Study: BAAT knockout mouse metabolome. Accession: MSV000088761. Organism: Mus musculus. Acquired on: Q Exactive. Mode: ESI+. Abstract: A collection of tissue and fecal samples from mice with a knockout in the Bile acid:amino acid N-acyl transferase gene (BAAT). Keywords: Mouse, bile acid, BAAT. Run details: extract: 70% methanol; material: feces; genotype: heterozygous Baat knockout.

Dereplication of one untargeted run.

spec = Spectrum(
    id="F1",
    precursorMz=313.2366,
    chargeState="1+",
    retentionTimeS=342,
    msms={295.2261: (100, "C18H31O3+ (loss of H2O)"), 277.2156: (54, "C18H29O2+ (loss of 2 H2O)"), 141.1271: 50, 67.0542: (46, "C5H7+"), 81.0697: (38, "C6H9+"), 71.0854: (31, "C5H11+"), 55.0544: (30, "C4H7+"), 93.0697: (29, "C7H9+"), 109.1011: (25, "C8H13+"), 99.0803: (24, "C6H11O+"), 95.0854: (24, "C7H11+"), 97.1010: (24, "C7H13+"), 79.0541: (22, "C6H7+"), 83.0853: (21, "C6H11+"), 107.0853: (20, "C8H11+"), 69.0698: (19, "C5H9+"), 189.1118: (18, "C9H17O4+"), 169.1221: (18, "C10H17O2+")}
)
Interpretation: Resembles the [M+H]+ spectrum of FA 18:2;O (m/z 297.2424); the precursor differs by +O. Ion C18H33O4+, neutral C18H32O4. Likely change: an extra oxygen (hydroxylated or oxidized form). The formula is firmer than the structure.

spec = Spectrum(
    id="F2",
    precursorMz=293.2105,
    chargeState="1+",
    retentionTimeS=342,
    msms={293.2100: (100, "C18H29O3+ (precursor)"), 275.1999: (80, "C18H27O2+ (loss of H2O)"), 81.0697: (55, "C6H9+"), 95.0853: (52, "C7H11+"), 67.0543: (43, "C5H7+"), 55.0544: (35, "C4H7+"), 93.0695: (32, "C7H9+"), 105.0697: (32, "C8H9+"), 107.0855: (31, "C8H11+"), 79.0542: (30, "C6H7+"), 119.0857: (27, "C9H11+"), 151.1116: (26, "C10H15O+"), 69.0698: (25, "C5H9+"), 101.0596: (22, "C5H9O2+"), 95.0490: (22, "C6H7O+"), 121.1009: (21, "C9H13+"), 133.1011: (19, "C10H13+"), 149.0962: (19, "C10H13O+")}
)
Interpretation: Ion formula C18H29O3+; adduct and structure open. Likely class: Fatty Acyls.

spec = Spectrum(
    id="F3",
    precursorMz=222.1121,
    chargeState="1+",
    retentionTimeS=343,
    msms={222.1120: (100, "C12H16NO3+ (precursor)"), 58.0652: (55, "C3H8N+"), 119.0491: (49, "C8H7O+"), 135.0440: (35, "C8H7O2+ (loss of C4H9NO)"), 178.1222: (33, "C11H16NO+ (loss of CO2)"), 163.0386: (24, "C9H7O3+ (loss of C3H9N)"), 118.0413: (18, "C8H6O+•"), 107.0490: (13, "C7H7O+"), 59.0730: 8, 91.0666: 4, 91.0592: 4, 93.0699: (3, "C7H9+"), 201.9561: 3, 91.0624: 3, 202.9806: 3, 163.0793: 3}
)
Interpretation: Ion formula C12H16NO3+; adduct and structure open.

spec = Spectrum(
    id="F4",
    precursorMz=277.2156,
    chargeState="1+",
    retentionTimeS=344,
    msms={277.2155: (100, "C18H29O2+ (precursor)"), 93.0698: (36, "C7H9+"), 79.0542: (28, "C6H7+"), 121.1011: (26, "C9H13+"), 81.0698: (24, "C6H9+"), 67.0543: (23, "C5H7+"), 107.0852: (23, "C8H11+"), 95.0853: (18, "C7H11+"), 135.1167: (18, "C10H15+"), 55.0544: (11, "C4H7+"), 105.0696: (11, "C8H9+"), 149.1321: (9, "C11H17+"), 119.0850: (9, "C9H11+"), 109.1010: (8, "C8H13+"), 259.2047: (8, "C18H27O+ (loss of H2O)"), 69.0698: (8, "C5H9+"), 95.0489: (7, "C6H7O+"), 163.1120: (7, "C11H15O+")}
)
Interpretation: Ion formula C18H29O2+; adduct and structure open. Likely class: Fatty Acyls.

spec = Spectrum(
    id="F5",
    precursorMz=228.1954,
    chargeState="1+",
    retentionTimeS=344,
    msms={95.0854: (100, "C7H11+"), 67.0542: (49, "C5H7+"), 109.1010: (48, "C8H13+"), 81.0698: (44, "C6H9+"), 119.9752: 39, 175.1478: (39, "C13H19+ (loss of 2 H2O + NH3)"), 83.0854: (38, "C6H11+"), 55.0544: (34, "C4H7+"), 193.1581: (29, "C13H21O+ (loss of H2O + NH3)"), 69.0699: (28, "C5H9+"), 163.9649: 26, 118.9671: 18, 97.1012: (16, "C7H13+"), 133.1009: (14, "C10H13+ (loss of C3H13NO2)"), 228.1953: (13, "C13H26NO2+ (precursor)"), 119.0854: (12, "C9H11+"), 93.0697: (10, "C7H9+"), 151.1478: (9, "C11H19+ (loss of C2H7NO2)")}
)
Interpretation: Ion formula C13H26NO2+; adduct and structure open. Likely class: Fatty Acyls.

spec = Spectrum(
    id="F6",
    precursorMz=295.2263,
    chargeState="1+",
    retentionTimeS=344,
    msms={295.2262: (100, "C18H31O3+ (precursor)"), 277.2157: (65, "C18H29O2+ (loss of H2O)"), 67.0542: (64, "C5H7+"), 81.0698: (51, "C6H9+"), 55.0544: (46, "C4H7+"), 71.0854: (44, "C5H11+"), 79.0541: (36, "C6H7+"), 93.0698: (35, "C7H9+"), 99.0803: (34, "C6H11O+"), 95.0854: (30, "C7H11+"), 83.0854: (27, "C6H11+"), 107.0854: (24, "C8H11+"), 109.1010: (21, "C8H13+"), 97.1011: (21, "C7H13+"), 69.0698: (20, "C5H9+"), 121.1011: (19, "C9H13+"), 105.0699: (19, "C8H9+"), 151.1115: (14, "C10H15O+")}
)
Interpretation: Ion formula C18H31O3+; adduct and structure open.

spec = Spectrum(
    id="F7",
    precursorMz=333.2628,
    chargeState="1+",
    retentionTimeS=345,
    msms={279.2316: (100, "C18H31O2+ (loss of 3 H2O)"), 81.0698: (81, "C6H9+"), 67.0542: (64, "C5H7+"), 95.0854: (61, "C7H11+"), 109.1012: (43, "C8H13+"), 69.0698: (31, "C5H9+"), 93.0697: (26, "C7H9+"), 79.0541: (24, "C6H7+"), 261.2206: (24, "C18H29O+ (loss of H8O4)"), 107.0854: (22, "C8H11+"), 55.0545: (21, "C4H7+"), 121.1010: (20, "C9H13+"), 123.1165: (18, "C9H15+"), 297.2423: (17, "C18H33O3+ (loss of 2 H2O)"), 83.0853: (15, "C6H11+"), 149.1322: (12, "C11H17+"), 106.0651: 11, 137.1327: (11, "C10H17+")}
)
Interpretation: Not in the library, but it fragments like 13,14-dihydro Prostaglandin F1-alpha (CCCCCC(O)CCC1C(O)CC(O)C1CCCCCCC(=O)O) offset by -26.0157 = -C2H2. Ion C18H37O5+, neutral C18H36O5. Reads as C2H2 fewer. The formula is firmer than the structure.

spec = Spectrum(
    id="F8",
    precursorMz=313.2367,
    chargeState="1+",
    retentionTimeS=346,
    msms={295.2263: (100, "C18H31O3+ (loss of H2O)"), 277.2156: (51, "C18H29O2+ (loss of 2 H2O)"), 141.1272: (46, "C9H17O+"), 71.0854: (35, "C5H11+"), 67.0542: (33, "C5H7+"), 99.0803: (28, "C6H11O+"), 81.0698: (26, "C6H9+"), 93.0697: (24, "C7H9+"), 169.1221: 16, 79.0541: (16, "C6H7+"), 107.0853: (15, "C8H11+"), 95.0853: (15, "C7H11+"), 55.0544: (14, "C4H7+"), 109.1010: (14, "C8H13+"), 71.0491: (14, "C4H7O+"), 83.0852: (12, "C6H11+"), 69.0699: (12, "C5H9+"), 135.1168: (12, "C10H15+")}
)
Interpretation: Level 3: related to the [M+H-H2O]+ ion of 8-hydroxy-8-(3-octyloxiran-2-yl)octanoic acid, CCCCCCCCC1OC1C(O)CCCCCCC(=O)O, with +O (+15.9949 Da). That gives C18H33O4+. The scaffold is a hypothesis.
